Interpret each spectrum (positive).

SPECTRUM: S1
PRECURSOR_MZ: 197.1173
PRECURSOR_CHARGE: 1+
(105.070, 33) [C8H9+ loss of C3H8O3] (109.065, 29) [C7H9O+ loss of C4H8O2] (109.101, 22) [C8H13+ loss of C3H4O3] (123.080, 24) [C8H11O+ loss of C3H6O2] (133.101, 23) (137.096, 100) [C9H13O+ loss of C2H4O2] (151.075, 31) [C9H11O2+ loss of C2H6O] (151.112, 38) [C10H15O+ loss of CH2O2]
(179.106, 39) [C11H15O2+ loss of H2O] (197.117, 43) [precursor]
END
Ion formula C11H17O3+; adduct and structure open. Retention time: 1.8 min.

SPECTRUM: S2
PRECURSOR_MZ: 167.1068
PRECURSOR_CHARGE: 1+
(79.054, 19) [C6H7+ loss of C4H8O2] (93.070, 32) [C7H9+ loss of C3H6O2] (107.086, 100) [C8H11+ loss of C2H4O2] (109.065, 22) [C7H9O+ loss of C3H6O] (121.065, 19) [C8H9O+ loss of C2H6O] (121.101, 50) (123.080, 18) [C8H11O+ loss of C2H4O] (125.096, 32) [C8H13O+ loss of C2H2O]
(149.096, 37) [C10H13O+ loss of H2O] (167.107, 89) [precursor]
END
Ion formula C10H15O2+; adduct and structure open. Retention time: 1.9 min.

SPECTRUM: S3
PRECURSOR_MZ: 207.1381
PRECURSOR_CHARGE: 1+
(81.034, 45) [C5H5O+] (105.070, 31) [C8H9+] (119.086, 47) [C9H11+ loss of C4H8O2] (133.101, 31) (147.080, 64) [C10H11O+ loss of C3H8O] (147.117, 32) (149.096, 37) [C10H13O+ loss of C3H6O] (161.096, 59) [C11H13O+ loss of C2H6O]
(189.127, 38) [C13H17O+ loss of H2O] (207.138, 100) [precursor]
END
Ion formula C13H19O2+; adduct and structure open. Retention time: 1.9 min.

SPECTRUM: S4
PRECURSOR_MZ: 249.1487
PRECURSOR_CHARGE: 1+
(119.086, 23) [C9H11+] (145.101, 20) [C11H13+] (147.081, 23) [C10H11O+] (161.096, 33) [C11H13O+ loss of C4H8O2] (188.071, 20) (189.091, 19) [C12H13O2+ loss of C3H8O] (189.127, 25) [C13H17O+ loss of C2H4O2] (203.143, 24) [C14H19O+ loss of CH2O2]
(231.138, 42) [C15H19O2+ loss of H2O] (249.149, 100) [precursor]
END
Ion formula C15H21O3+; adduct and structure open. Likely class: Prenol lipids. Retention time: 1.8 min.

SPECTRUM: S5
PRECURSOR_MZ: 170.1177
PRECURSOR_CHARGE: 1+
(70.065, 3) [C4H8N+] (72.081, 11) [C4H10N+ loss of C5H6O2] (98.060, 24) [C5H8NO+ loss of C4H8O] (99.044, 8) [C5H7O2+ loss of C4H9N] (124.075, 4) [C7H10NO+ loss of C2H6O] (124.112, 5) [C8H14N+ loss of CH2O2] (140.107, 4) [C8H14NO+ loss of CH2O] (142.086, 3) [C7H12NO2+ loss of C2H4]
(152.107, 10) [C9H14NO+ loss of H2O] (170.118, 100) [precursor]
END
Ion formula C9H16NO2+; adduct and structure open. Retention time: 1.8 min.

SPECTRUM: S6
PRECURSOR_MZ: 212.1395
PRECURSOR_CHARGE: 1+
(70.065, 100) [C4H8N+] (83.049, 8) [C5H7O+] (112.087, 30) [C5H10N3+] (130.097, 23) [C5H12N3O+ loss of C5H6O] (140.082, 20) [C6H10N3O+ loss of C4H8O] (166.086, 5) [C9H12NO2+ loss of CH6N2] (212.140, 14) [precursor]
END
Ion formula C10H18N3O2+; adduct and structure open. Retention time: 1.8 min.

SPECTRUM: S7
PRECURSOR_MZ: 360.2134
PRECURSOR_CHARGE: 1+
(70.065, 10) [C4H8N+] (72.081, 42) [C4H10N+] (86.097, 100) [C5H12N+] (118.086, 17) [C5H12NO2+] (129.066, 8) [C5H9N2O2+] (148.061, 12) [C5H10NO4+] (185.165, 51) [C10H21N2O+] (197.128, 16) [C10H17N2O2+]
(213.160, 15) [C11H21N2O2+] (215.139, 19) [C10H19N2O3+]
END
Likely formula C16H29N3O6 ([M+H]+, ion C16H30N3O6+). Likely class: Polypeptides. Retention time: 1.9 min.
Possible structures for C16H29N3O6 [M+H]+ (probability): Ile-Val-Glu, CCC(C)C(N)C(=O)NC(C(=O)NC(CCC(=O)O)C(=O)O)C(C)C: 0.48 | Leu-Val-Glu, CC(C)CC(N)C(=O)NC(C(=O)NC(CCC(=O)O)C(=O)O)C(C)C: 0.06 | Val-Ile-Glu, CCC(C)C(NC(=O)C(N)C(C)C)C(=O)NC(CCC(=O)O)C(=O)O: 0.04 | something else: 0.42

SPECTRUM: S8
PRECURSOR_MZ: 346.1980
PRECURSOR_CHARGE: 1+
(84.044, 14) [C4H6NO+] (86.097, 100) [C5H12N+] (102.055, 12) [C4H8NO2+] (104.071, 31) [C4H10NO2+] (144.066, 17) [C6H10NO3+] (157.134, 30) [C8H17N2O+] (162.076, 26) [C6H12NO4+] (197.129, 17) [C10H17N2O2+]
(215.139, 37) [C10H19N2O3+] (243.133, 12) [C11H19N2O4+]
END
Likely formula C15H27N3O6 ([M+H]+, ion C15H28N3O6+). Retention time: 1.9 min.

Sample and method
Source given for the study: environmental samples
Mass spectrometer: Q Exactive
Preparation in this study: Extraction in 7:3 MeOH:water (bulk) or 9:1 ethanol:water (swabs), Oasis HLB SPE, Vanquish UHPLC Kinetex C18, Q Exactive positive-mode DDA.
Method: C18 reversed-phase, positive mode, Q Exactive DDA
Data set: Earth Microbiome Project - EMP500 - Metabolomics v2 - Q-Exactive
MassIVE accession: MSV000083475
